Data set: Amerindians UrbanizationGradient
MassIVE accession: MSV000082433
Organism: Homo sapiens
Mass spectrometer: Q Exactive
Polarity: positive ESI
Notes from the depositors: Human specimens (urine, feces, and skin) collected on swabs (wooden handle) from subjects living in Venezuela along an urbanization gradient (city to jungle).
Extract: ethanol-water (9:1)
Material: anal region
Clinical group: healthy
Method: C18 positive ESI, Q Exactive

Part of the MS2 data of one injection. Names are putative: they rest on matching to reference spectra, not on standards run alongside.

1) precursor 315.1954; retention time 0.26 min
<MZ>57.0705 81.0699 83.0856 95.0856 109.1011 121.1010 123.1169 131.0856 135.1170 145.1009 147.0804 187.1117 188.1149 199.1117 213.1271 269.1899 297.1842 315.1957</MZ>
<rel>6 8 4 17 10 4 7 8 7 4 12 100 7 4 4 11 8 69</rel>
<label>"" "" "" "" "" "" "" "C10H11+ (C10H16O3 lost)" "" "" "C10H11O+ (C10H16O2 lost)" "C13H15O+ (C7H12O2 lost)" "" "C14H15O+ (C6H12O2 lost)" "C15H17O+ (C5H10O2 lost)" "C19H25O+ (CH2O2 lost)" "" "precursor"</label>
Annotation: Formula C20H26O3, ion [M+H]+. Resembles 1,4a-dimethyl-9-oxo-7-propan-2-yl-3,4,10,10a-tetrahydro-2H-phenanthrene-1-carboxylic acid (CC(C)c1ccc2c(c1)C(=O)CC1C(C)(C(=O)O)CCCC21C) but not peak for peak; possibly an isomer.

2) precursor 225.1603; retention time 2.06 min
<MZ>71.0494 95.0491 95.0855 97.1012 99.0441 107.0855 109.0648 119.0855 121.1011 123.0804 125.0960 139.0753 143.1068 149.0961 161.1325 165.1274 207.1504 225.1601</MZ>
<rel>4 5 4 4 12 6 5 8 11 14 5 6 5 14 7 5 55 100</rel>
<label>"C4H7O+ (C8H14N2O lost)" "C6H7O+ (C6H14N2O lost)" "C7H11+ (C5H10N2O2 lost)" "C7H13+ (C5H8N2O2 lost)" "C5H7O2+ (C7H14N2 lost)" "C8H11+ (C4H10N2O2 lost)" "C7H9O+ (C5H12N2O lost)" "C9H11+ (C3H10N2O2 lost)" "" "C8H11O+ (C4H10N2O lost)" "" "C8H11O2+ (C4H10N2 lost)" "C8H15O2+ (C4H6N2 lost)" "C10H13O+ (C2H8N2O lost)" "" "C11H17O+ (CH4N2O lost)" "C12H19N2O+ (H2O lost)" "precursor"</label>
Annotation: The ion is C12H21N2O2+. (p = 1.00)

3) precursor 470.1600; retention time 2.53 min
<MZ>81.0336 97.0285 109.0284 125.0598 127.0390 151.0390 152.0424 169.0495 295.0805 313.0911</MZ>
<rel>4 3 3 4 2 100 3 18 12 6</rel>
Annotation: No annotation.

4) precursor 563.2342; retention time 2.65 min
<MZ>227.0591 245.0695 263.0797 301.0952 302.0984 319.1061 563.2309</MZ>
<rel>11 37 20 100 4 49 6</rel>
<label>"" "" "C13H13NO5+•" "C16H15NO5+•" "" "" "precursor"</label>
Annotation: Ion C32H33F2N2O5+; neutral C32H32F2N2O5, RDBE 17; structure open.

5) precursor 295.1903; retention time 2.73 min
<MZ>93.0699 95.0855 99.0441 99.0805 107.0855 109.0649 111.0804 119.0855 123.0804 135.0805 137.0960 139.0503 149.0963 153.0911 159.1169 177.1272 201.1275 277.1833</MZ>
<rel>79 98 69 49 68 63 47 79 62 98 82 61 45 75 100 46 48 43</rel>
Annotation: Unknown.

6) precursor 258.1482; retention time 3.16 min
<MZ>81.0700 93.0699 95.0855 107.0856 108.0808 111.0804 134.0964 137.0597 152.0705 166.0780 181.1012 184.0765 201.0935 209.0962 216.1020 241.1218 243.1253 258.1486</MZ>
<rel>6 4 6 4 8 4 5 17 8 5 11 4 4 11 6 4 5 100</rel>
<label>"C6H9+ (C10H11NO2 lost)" "C7H9+ (C9H11NO2 lost)" "C7H11+ (C9H9NO2 lost)" "C8H11+ (C8H9NO2 lost)" "C7H10N+ (C9H10O2 lost)" "C7H11O+ (C9H9NO lost)" "C9H12N+ (C7H8O2 lost)" "C8H9O2+ (C8H11N lost)" "C8H10NO2+ (C8H10 lost)" "C13H10+•" "C14H13+ (C2H7NO2 lost)" "C12H10NO+ (C4H10O lost)" "" "C15H13O+ (CH7NO lost)" "C13H14NO2+ (C3H6 lost)" "C16H17O2+ (NH3 lost)" "C15H17NO2+•" "precursor"</label>
Annotation: The ion is C16H20NO2+. (p = 0.97)

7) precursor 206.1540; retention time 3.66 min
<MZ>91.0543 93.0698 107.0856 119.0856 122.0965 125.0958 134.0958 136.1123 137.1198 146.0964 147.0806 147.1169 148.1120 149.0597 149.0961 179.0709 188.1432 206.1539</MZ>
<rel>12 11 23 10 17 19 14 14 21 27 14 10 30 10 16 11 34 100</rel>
<label>"C7H7+ (C6H13NO lost)" "C7H9+ (C6H11NO lost)" "C8H11+ (C5H9NO lost)" "C9H11+ (C4H9NO lost)" "C8H12N+ (C5H8O lost)" "" "C9H12N+ (C4H8O lost)" "C9H14N+ (C4H6O lost)" "" "C10H12N+ (C3H8O lost)" "C10H11O+ (C3H9N lost)" "C11H15+ (C2H5NO lost)" "C10H14N+ (C3H6O lost)" "" "C10H13O+ (C3H7N lost)" "" "C13H18N+ (H2O lost)" "precursor"</label>
Annotation: The ion is C13H20NO+. (p = 0.97)

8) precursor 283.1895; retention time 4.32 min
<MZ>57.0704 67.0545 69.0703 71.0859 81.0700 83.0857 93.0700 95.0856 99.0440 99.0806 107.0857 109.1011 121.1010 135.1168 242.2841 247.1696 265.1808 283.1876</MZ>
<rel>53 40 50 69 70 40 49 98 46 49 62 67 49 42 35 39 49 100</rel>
<label>"C4H9+" "C5H7+" "C5H9+" "" "C6H9+" "C6H11+" "C7H9+ (C9H18O4 lost)" "C7H11+ (C9H16O4 lost)" "" "" "C8H11+ (C8H16O4 lost)" "C8H13+ (C8H14O4 lost)" "" "C10H15+ (C6H12O4 lost)" "" "C16H23O2+ (2 H2O lost)" "C16H25O3+ (H2O lost)" "precursor"</label>
Annotation: Level 3: related to the [M+H]+ ion of 1-methyl-4-(6-methylhept-5-en-2-yl)-2,3-dioxabicyclo[2.2.2]oct-5-ene, CC(C)=CCCC(C)C12C=CC(C)(CC1)OO2, with +CH2O2 (+46.0055 Da). (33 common, 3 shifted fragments) Likely C16H26O4, observed as [M+H]+. The scaffold is a hypothesis.

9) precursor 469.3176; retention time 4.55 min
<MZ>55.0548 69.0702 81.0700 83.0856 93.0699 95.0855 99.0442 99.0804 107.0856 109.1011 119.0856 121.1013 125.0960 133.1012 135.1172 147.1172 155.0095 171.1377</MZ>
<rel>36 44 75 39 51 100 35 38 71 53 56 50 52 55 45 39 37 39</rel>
<label>"C4H7+" "C5H9+" "C6H9+" "C6H11+" "C7H9+" "C7H11+" "C5H7O2+" "C6H11O+" "C8H11+" "C8H13+" "C9H11+" "" "" "" "C10H15+" "C11H15+" "" "C10H19O2+"</label>
Annotation: Ion formula probably C26H45O7+. Another ion of the same compound would help confirm this. (p = 0.83)

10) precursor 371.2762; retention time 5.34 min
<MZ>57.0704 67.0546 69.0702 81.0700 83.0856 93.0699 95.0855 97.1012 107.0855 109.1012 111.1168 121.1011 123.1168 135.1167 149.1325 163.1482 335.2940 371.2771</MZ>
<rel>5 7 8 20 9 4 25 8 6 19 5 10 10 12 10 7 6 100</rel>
<label>"C4H9+" "C5H7+" "C5H9+" "C6H9+" "C6H11+" "C7H9+" "C7H11+" "C7H13+" "C8H11+" "C8H13+" "C8H15+" "" "C9H15+" "C10H15+" "C11H17+" "C12H19+" "" "precursor"</label>
Annotation: C19H40NaO5+; most likely C19H40O5 as [M+Na]+. No structure assigned. Another ion of the same compound would help confirm this. (p = 0.92)

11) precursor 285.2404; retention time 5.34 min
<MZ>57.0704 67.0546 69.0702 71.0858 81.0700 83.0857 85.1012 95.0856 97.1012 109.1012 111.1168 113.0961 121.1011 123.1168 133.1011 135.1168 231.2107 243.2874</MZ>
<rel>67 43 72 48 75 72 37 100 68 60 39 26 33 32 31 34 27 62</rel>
<label>"C4H9+" "C5H7+" "C5H9+" "C5H11+" "C6H9+" "C6H11+" "C6H13+" "C7H11+ (C10H22O3 lost)" "C7H13+ (C10H20O3 lost)" "C8H13+ (C9H20O3 lost)" "C8H15+ (C9H18O3 lost)" "C7H13O+ (C10H20O2 lost)" "" "C9H15+ (C8H18O3 lost)" "" "C10H15+ (C7H18O3 lost)" "C17H27+ (3 H2O lost)" ""</label>
Annotation: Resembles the [M+H]+ spectrum of FA 18:2;O (m/z 297.2424); the precursor differs by -C. (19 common, 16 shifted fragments) Ion C17H33O3+, neutral C17H32O3. The link is tentative.

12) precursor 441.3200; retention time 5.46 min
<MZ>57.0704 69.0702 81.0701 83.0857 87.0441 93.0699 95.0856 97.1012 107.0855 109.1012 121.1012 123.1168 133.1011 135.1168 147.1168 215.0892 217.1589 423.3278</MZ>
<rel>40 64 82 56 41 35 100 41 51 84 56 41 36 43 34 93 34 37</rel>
<label>"C4H9+" "C5H9+" "C6H9+" "C6H11+" "C4H7O2+" "C7H9+" "C7H11+" "C7H13+" "C8H11+" "C8H13+" "" "C9H15+" "" "C10H15+" "C11H15+" "" "C15H21O+" ""</label>
Annotation: The ion is C25H45O6+. Another ion of the same compound would help confirm this. (p = 0.93)
